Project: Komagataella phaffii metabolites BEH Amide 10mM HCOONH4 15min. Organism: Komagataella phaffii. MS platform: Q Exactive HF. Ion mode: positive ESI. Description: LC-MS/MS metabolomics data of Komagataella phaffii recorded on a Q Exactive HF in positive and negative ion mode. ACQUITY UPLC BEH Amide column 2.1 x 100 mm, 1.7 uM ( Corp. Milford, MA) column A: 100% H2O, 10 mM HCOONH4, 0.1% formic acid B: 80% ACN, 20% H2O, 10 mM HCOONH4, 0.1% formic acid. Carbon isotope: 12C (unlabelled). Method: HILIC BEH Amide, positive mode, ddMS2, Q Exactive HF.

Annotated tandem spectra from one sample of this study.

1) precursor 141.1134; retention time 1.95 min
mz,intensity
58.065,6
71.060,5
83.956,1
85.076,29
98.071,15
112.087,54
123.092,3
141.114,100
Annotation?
Neutral formula C6H12N4 ([M+H]+); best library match Methenamine, SMILES C1N2CN3CN(C2)CN1C3.
Fragment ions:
- m/z 141.114 C6H13N4+ precursor
- m/z 112.087 C5H10N3+ (CH3N lost)
- m/z 98.071 C4H8N3+ (C2H5N lost)
- m/z 85.076 C4H9N2+ (C2H4N2 lost)
- m/z 71.060 C3H7N2+ (C3H6N2 lost)
- m/z 58.065 C3H8N+ (C3H5N3 lost)

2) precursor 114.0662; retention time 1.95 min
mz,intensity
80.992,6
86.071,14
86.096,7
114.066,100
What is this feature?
Likely formula C4H7N3O ([M+H]+, ion C4H8N3O+). (p = 0.98).
Ranked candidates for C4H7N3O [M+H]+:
- 0.30 Creatinine, CN1CC(=O)NC1=N
- 0.70 none of these
Fragment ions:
- m/z 114.066 C4H8N3O+ precursor
- m/z 86.071 C3H8N3+ (CO lost)

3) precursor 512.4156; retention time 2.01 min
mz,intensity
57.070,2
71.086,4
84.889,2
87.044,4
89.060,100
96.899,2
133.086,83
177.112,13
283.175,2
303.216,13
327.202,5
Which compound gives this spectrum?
Likely formula C26H54O8 ([M+NH4]+, ion C26H58NO8+). (p = 0.95).
Ranked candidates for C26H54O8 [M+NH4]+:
- 0.30 Dodecylheptaglycol, CCCCCCCCCCCCOCCOCCOCCOCCOCCOCCOCCO
- 0.05 CCCCCCCCCCC(C)OCCOCCOCCOCCOCCOCCOCCO (in silico)
- 0.65 none of these
Fragment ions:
- m/z 327.202 C14H31O8+
- m/z 177.112 C8H17O4+
- m/z 133.086 C6H13O3+
- m/z 89.060 C4H9O2+

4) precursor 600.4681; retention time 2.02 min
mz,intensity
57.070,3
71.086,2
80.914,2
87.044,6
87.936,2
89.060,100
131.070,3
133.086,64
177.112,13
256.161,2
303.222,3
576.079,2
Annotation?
Polidocanol, CCCCCCCCCCCCOCCOCCOCCOCCOCCOCCOCCOCCOCCO or a close isomer (C30H62O10, [M+NH4]+). Likely class: Organooxygen compounds. (p = 0.98).
Ranked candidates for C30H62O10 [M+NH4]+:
- 0.44 Polidocanol, CCCCCCCCCCCCOCCOCCOCCOCCOCCOCCOCCOCCOCCO
- 0.56 none of these
Fragment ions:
- m/z 177.112 C8H17O4+
- m/z 133.086 C6H13O3+
- m/z 89.060 C4H9O2+
- m/z 87.044 C4H7O2+

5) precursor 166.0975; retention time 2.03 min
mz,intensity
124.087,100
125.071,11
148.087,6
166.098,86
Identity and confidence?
Composition C8H12N3O+; not identified further. Likely class: Organonitrogen compounds. (p = 1.00).
Fragment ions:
- m/z 166.098 C8H12N3O+ precursor
- m/z 148.087 C8H10N3+ (H2O lost)
- m/z 125.071 C6H9N2O+ (C2H3N lost)
- m/z 124.087 C6H10N3+ (C2H2O lost)

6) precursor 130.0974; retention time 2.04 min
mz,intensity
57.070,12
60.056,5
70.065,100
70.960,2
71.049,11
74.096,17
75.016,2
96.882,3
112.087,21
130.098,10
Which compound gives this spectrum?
Likely formula C5H11N3O ([M+H]+, ion C5H12N3O+). (p = 0.86).
Ranked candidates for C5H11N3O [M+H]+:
- 0.20 4-guanidinobutanal, N=C(N)NCCCC=O
- 0.15 2-hydroxypyrrolidine-1-carboximidamide, N=C(N)N1CCCC1O
- 0.65 none of these
Fragment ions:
- m/z 130.098 C5H12N3O+ precursor
- m/z 112.087 C5H10N3+ (H2O lost)
- m/z 74.096 C4H12N+ (CN2O lost)
- m/z 71.049 C4H7O+ (CH5N3 lost)
- m/z 70.065 C4H8N+ (CH4N2O lost)
- m/z 57.070 C4H9+ (CH3N3O lost)

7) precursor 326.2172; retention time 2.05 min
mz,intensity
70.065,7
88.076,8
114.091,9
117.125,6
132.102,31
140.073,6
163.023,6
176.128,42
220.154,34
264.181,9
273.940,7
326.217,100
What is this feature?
Likely formula C14H31NO7 ([M+H]+, ion C14H32NO7+). (p = 0.93).
Ranked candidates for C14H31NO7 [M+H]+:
- 0.41 OCCOCCOCCNCCOCCOCCOCCO
- 0.21 OCCOCCOCCN(CCOCCO)CCOCCO
- 0.12 2-[bis[2-[2-(2-hydroxyethoxy)ethoxy]ethyl]amino]ethanol, OCCOCCOCCN(CCO)CCOCCOCCO
- 0.04 OCCOCCNCCOCCOCCOCCOCCO
- 0.04 OCCOCCOCCOCCN(CCO)CCOCCO
- 0.18 none of these
Fragment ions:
- m/z 326.217 C14H32NO7+ precursor
- m/z 264.181 C12H26NO5+ (C2H6O2 lost)
- m/z 220.154 C10H22NO4+
- m/z 176.128 C8H18NO3+
- m/z 132.102 C6H14NO2+
- m/z 114.091 C6H12NO+
- m/z 88.076 C4H10NO+
- m/z 70.065 C4H8N+

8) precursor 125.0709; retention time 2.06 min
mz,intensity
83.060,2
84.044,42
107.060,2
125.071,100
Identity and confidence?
Composition C6H9N2O+; not identified further. (p = 1.00).
Fragment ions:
- m/z 125.071 C6H9N2O+ precursor
- m/z 107.060 C6H7N2+ (H2O lost)
- m/z 84.044 C4H6NO+ (C2H3N lost)
- m/z 83.060 C4H7N2+ (C2H2O lost)

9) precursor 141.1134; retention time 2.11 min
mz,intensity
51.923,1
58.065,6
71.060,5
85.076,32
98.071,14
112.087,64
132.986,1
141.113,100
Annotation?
Level 2: Methenamine | C6H12N4 | [M+H]+ | C1N2CN3CN1CN(C2)C3. Belongs to Triazinanes.
Fragment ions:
- m/z 141.113 C6H13N4+ precursor
- m/z 112.087 C5H10N3+ (CH3N lost)
- m/z 98.071 C4H8N3+ (C2H5N lost)
- m/z 85.076 C4H9N2+ (C2H4N2 lost)
- m/z 71.060 C3H7N2+ (C3H6N2 lost)
- m/z 58.065 C3H8N+ (C3H5N3 lost)

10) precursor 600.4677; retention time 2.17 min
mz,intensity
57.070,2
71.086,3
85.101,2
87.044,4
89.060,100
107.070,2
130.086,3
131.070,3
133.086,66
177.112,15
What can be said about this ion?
Polidocanol, CCCCCCCCCCCCOCCOCCOCCOCCOCCOCCOCCOCCOCCO or a close isomer (C30H62O10, [M+NH4]+). (p = 0.93).
Ranked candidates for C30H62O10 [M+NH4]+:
- 0.43 Polidocanol, CCCCCCCCCCCCOCCOCCOCCOCCOCCOCCOCCOCCOCCO
- 0.57 none of these
Fragment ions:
- m/z 177.112 C8H17O4+
- m/z 133.086 C6H13O3+
- m/z 89.060 C4H9O2+

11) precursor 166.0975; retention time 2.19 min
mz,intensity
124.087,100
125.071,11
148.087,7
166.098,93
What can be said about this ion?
Composition C8H12N3O+; not identified further. Likely class: Organonitrogen compounds. (p = 1.00).
Fragment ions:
- m/z 166.098 C8H12N3O+ precursor
- m/z 148.087 C8H10N3+ (H2O lost)
- m/z 125.071 C6H9N2O+ (C2H3N lost)
- m/z 124.087 C6H10N3+ (C2H2O lost)

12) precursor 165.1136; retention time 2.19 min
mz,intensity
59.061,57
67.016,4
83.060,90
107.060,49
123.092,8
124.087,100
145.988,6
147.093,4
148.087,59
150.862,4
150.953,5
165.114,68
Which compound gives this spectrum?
Composition C8H13N4+; not identified further. (p = 1.00).
Fragment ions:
- m/z 165.114 C8H13N4+ precursor
- m/z 148.087 C8H10N3+ (NH3 lost)
- m/z 124.087 C6H10N3+ (C2H3N lost)
- m/z 123.092 C7H11N2+ (CH2N2 lost)
- m/z 107.060 C6H7N2+ (C2H6N2 lost)
- m/z 83.060 C4H7N2+ (C4H6N2 lost)
- m/z 59.061 C2H7N2+

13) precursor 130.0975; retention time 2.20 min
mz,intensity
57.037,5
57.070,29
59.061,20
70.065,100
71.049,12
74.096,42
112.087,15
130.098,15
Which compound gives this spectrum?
Likely formula C5H11N3O ([M+H]+, ion C5H12N3O+). (p = 0.82).
Ranked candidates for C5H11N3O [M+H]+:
- 0.19 4-guanidinobutanal, N=C(N)NCCCC=O
- 0.15 2-hydroxypyrrolidine-1-carboximidamide, N=C(N)N1CCCC1O
- 0.66 none of these
Fragment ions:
- m/z 130.098 C5H12N3O+ precursor
- m/z 112.087 C5H10N3+ (H2O lost)
- m/z 74.096 C4H12N+ (CN2O lost)
- m/z 71.049 C4H7O+ (CH5N3 lost)
- m/z 70.065 C4H8N+ (CH4N2O lost)
- m/z 59.061 C2H7N2+ (C3H5NO lost)
- m/z 57.070 C4H9+ (CH3N3O lost)

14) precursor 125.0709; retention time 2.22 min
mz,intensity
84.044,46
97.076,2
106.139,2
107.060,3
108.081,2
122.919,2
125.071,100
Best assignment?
Composition C6H9N2O+; not identified further. (p = 1.00).
Fragment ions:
- m/z 125.071 C6H9N2O+ precursor
- m/z 107.060 C6H7N2+ (H2O lost)
- m/z 97.076 C5H9N2+ (CO lost)
- m/z 84.044 C4H6NO+ (C2H3N lost)

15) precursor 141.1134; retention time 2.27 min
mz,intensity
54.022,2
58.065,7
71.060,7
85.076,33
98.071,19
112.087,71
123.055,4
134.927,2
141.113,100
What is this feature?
C6H12N4, seen as [M+H]+. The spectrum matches Methenamine, C1N2CN3CN1CN(C2)C3 (MSI level 2). Class: Triazinanes.
Fragment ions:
- m/z 141.113 C6H13N4+ precursor
- m/z 112.087 C5H10N3+ (CH3N lost)
- m/z 98.071 C4H8N3+ (C2H5N lost)
- m/z 85.076 C4H9N2+ (C2H4N2 lost)
- m/z 71.060 C3H7N2+ (C3H6N2 lost)
- m/z 58.065 C3H8N+ (C3H5N3 lost)

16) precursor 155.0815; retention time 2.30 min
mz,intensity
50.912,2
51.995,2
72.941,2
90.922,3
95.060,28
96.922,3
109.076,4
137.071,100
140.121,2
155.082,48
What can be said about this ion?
Likely formula C7H10N2O2 ([M+H]+, ion C7H11N2O2+). (p = 0.96).
Fragment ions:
- m/z 155.082 C7H11N2O2+ precursor
- m/z 137.071 C7H9N2O+ (H2O lost)
- m/z 95.060 C5H7N2+ (C2H4O2 lost)

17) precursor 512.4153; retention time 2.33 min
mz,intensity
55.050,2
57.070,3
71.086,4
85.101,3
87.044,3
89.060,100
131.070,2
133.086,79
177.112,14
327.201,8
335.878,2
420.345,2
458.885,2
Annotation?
Likely formula C26H54O8 ([M+NH4]+, ion C26H58NO8+). (p = 0.95).
Ranked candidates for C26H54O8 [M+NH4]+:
- 0.30 Dodecylheptaglycol, CCCCCCCCCCCCOCCOCCOCCOCCOCCOCCOCCO
- 0.05 CCCCCCCCCCC(C)OCCOCCOCCOCCOCCOCCOCCO (in silico)
- 0.65 none of these
Fragment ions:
- m/z 327.201 C14H31O8+
- m/z 177.112 C8H17O4+
- m/z 133.086 C6H13O3+
- m/z 89.060 C4H9O2+
- m/z 71.086 C5H11+

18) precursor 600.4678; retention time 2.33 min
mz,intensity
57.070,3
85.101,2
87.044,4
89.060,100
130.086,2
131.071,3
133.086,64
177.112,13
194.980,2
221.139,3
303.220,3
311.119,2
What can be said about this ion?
Polidocanol, CCCCCCCCCCCCOCCOCCOCCOCCOCCOCCOCCOCCOCCO or a close isomer (C30H62O10, [M+NH4]+). (p = 0.93).
Ranked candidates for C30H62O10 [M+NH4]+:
- 0.43 Polidocanol, CCCCCCCCCCCCOCCOCCOCCOCCOCCOCCOCCOCCOCCO
- 0.57 none of these
Fragment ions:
- m/z 177.112 C8H17O4+
- m/z 133.086 C6H13O3+
- m/z 89.060 C4H9O2+
- m/z 87.044 C4H7O2+

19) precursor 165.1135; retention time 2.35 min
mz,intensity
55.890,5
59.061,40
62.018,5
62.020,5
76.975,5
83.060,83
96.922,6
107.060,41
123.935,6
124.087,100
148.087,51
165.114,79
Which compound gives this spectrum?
Composition C8H13N4+; not identified further. (p = 1.00).
Fragment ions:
- m/z 165.114 C8H13N4+ precursor
- m/z 148.087 C8H10N3+ (NH3 lost)
- m/z 124.087 C6H10N3+ (C2H3N lost)
- m/z 107.060 C6H7N2+ (C2H6N2 lost)
- m/z 83.060 C4H7N2+ (C4H6N2 lost)
- m/z 59.061 C2H7N2+

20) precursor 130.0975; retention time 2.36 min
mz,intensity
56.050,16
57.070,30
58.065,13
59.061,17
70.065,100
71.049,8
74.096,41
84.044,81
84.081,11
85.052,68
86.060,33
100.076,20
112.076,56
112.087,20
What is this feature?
Composition C5H12N3O+; not identified further. (p = 0.98).
Fragment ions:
- m/z 112.087 C5H10N3+ (H2O lost)
- m/z 86.060 C4H8NO+ (CH4N2 lost)
- m/z 84.044 C4H6NO+ (CH6N2 lost)
- m/z 74.096 C4H12N+ (CN2O lost)
- m/z 71.049 C4H7O+ (CH5N3 lost)
- m/z 70.065 C4H8N+ (CH4N2O lost)
- m/z 59.061 C2H7N2+ (C3H5NO lost)
- m/z 58.065 C3H8N+ (C2H4N2O lost)
- m/z 57.070 C4H9+ (CH3N3O lost)
- m/z 56.050 C3H6N+ (C2H6N2O lost)

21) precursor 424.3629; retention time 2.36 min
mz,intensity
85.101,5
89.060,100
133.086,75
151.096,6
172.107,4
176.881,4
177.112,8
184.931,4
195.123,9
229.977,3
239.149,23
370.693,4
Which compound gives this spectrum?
Laureth-5, CCCCCCCCCCCCOCCOCCOCCOCCOCCO or a close isomer (C22H46O6, [M+NH4]+). Likely class: Organooxygen compounds. (p = 0.92).
Ranked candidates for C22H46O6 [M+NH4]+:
- 0.40 Laureth-5, CCCCCCCCCCCCOCCOCCOCCOCCOCCO
- 0.60 none of these
Fragment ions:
- m/z 239.149 C10H23O6+
- m/z 195.123 C8H19O5+
- m/z 151.096 C6H15O4+
- m/z 85.101 C6H13+

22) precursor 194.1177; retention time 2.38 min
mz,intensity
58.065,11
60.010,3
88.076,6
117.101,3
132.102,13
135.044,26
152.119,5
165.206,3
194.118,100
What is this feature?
Composition C11H16NO2+; not identified further. (p = 0.96).
Ranked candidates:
- 0.32 (3-carboxyphenyl)methyl-trimethylazanium, C[N+](C)(C)Cc1cccc(C(=O)O)c1 as [M]+
- 0.17 (4-carboxyphenyl)methyl-trimethylazanium, C[N+](C)(C)Cc1ccc(C(=O)O)cc1 as [M]+
- 0.15 1,3-Benzodioxolylbutanamine, CCC(N)Cc1ccc2c(c1)OCO2 as [M+H]+
- 0.36 none of these
Fragment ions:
- m/z 194.118 C11H16NO2+ precursor
- m/z 135.044 C8H7O2+ (C3H9N lost)
- m/z 88.076 C4H10NO+
- m/z 58.065 C3H8N+

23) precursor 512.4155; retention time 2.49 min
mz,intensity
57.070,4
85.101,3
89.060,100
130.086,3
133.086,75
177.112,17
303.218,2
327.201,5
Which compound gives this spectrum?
Likely formula C26H54O8 ([M+NH4]+, ion C26H58NO8+). Likely class: Organooxygen compounds. (p = 0.93).
Ranked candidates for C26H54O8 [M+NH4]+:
- 0.17 Dodecylheptaglycol, CCCCCCCCCCCCOCCOCCOCCOCCOCCOCCOCCO
- 0.04 CCCCCCCCCCC(C)OCCOCCOCCOCCOCCOCCOCCO (in silico)
- 0.79 none of these
Fragment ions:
- m/z 327.201 C14H31O8+
- m/z 177.112 C8H17O4+
- m/z 133.086 C6H13O3+
- m/z 89.060 C4H9O2+

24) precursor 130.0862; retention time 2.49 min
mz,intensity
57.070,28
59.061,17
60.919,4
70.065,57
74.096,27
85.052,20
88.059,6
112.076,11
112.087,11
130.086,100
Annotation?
Composition C6H12NO2+; not identified further. Another ion of the same compound would help confirm this. (p = 0.93).
Fragment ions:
- m/z 130.086 C6H12NO2+ precursor
- m/z 112.076 C6H10NO+ (H2O lost)
- m/z 74.096 C4H12N+ (C2O2 lost)
- m/z 70.065 C4H8N+ (C2H4O2 lost)
- m/z 57.070 C4H9+ (C2H3NO2 lost)

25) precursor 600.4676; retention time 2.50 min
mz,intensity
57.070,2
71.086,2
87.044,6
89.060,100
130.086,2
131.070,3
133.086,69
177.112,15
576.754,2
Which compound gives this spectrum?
Polidocanol, CCCCCCCCCCCCOCCOCCOCCOCCOCCOCCOCCOCCOCCO or a close isomer (C30H62O10, [M+NH4]+). Likely class: Organooxygen compounds. (p = 0.92).
Ranked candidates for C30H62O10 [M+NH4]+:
- 0.42 Polidocanol, CCCCCCCCCCCCOCCOCCOCCOCCOCCOCCOCCOCCOCCO
- 0.58 none of these
Fragment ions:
- m/z 177.112 C8H17O4+
- m/z 133.086 C6H13O3+
- m/z 89.060 C4H9O2+
- m/z 87.044 C4H7O2+

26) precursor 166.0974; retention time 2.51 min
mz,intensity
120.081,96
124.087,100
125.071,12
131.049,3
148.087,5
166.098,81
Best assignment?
Composition C8H12N3O+; not identified further. Likely class: Organonitrogen compounds. (p = 0.99).
Fragment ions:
- m/z 166.098 C8H12N3O+ precursor
- m/z 148.087 C8H10N3+ (H2O lost)
- m/z 125.071 C6H9N2O+ (C2H3N lost)
- m/z 124.087 C6H10N3+ (C2H2O lost)

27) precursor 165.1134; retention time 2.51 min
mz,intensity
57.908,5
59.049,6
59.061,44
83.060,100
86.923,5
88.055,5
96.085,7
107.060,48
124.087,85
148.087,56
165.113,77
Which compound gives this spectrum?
Composition C8H13N4+; not identified further. (p = 1.00).
Fragment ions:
- m/z 165.113 C8H13N4+ precursor
- m/z 148.087 C8H10N3+ (NH3 lost)
- m/z 124.087 C6H10N3+ (C2H3N lost)
- m/z 107.060 C6H7N2+ (C2H6N2 lost)
- m/z 83.060 C4H7N2+ (C4H6N2 lost)
- m/z 59.061 C2H7N2+

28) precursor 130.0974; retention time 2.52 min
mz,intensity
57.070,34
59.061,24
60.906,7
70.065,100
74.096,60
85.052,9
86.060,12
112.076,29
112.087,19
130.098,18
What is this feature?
Likely formula C5H11N3O ([M+H]+, ion C5H12N3O+). (p = 0.71).
Fragment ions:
- m/z 130.098 C5H12N3O+ precursor
- m/z 112.087 C5H10N3+ (H2O lost)
- m/z 86.060 C4H8NO+ (CH4N2 lost)
- m/z 74.096 C4H12N+ (CN2O lost)
- m/z 70.065 C4H8N+ (CH4N2O lost)
- m/z 59.061 C2H7N2+ (C3H5NO lost)
- m/z 57.070 C4H9+ (CH3N3O lost)

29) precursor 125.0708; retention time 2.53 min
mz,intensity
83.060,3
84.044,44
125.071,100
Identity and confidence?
Composition C6H9N2O+; not identified further. (p = 1.00).
Fragment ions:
- m/z 125.071 C6H9N2O+ precursor
- m/z 84.044 C4H6NO+ (C2H3N lost)
- m/z 83.060 C4H7N2+ (C2H2O lost)

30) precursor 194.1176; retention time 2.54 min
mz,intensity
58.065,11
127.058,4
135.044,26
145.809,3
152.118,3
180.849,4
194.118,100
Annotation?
Likely formula C11H15NO2 ([M+H]+, ion C11H16NO2+). (p = 0.95).
Ranked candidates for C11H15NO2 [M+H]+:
- 0.13 1,3-Benzodioxolylbutanamine, CCC(N)Cc1ccc2c(c1)OCO2
- 0.87 none of these
Fragment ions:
- m/z 194.118 C11H16NO2+ precursor
- m/z 135.044 C8H7O2+ (C3H9N lost)
- m/z 58.065 C3H8N+
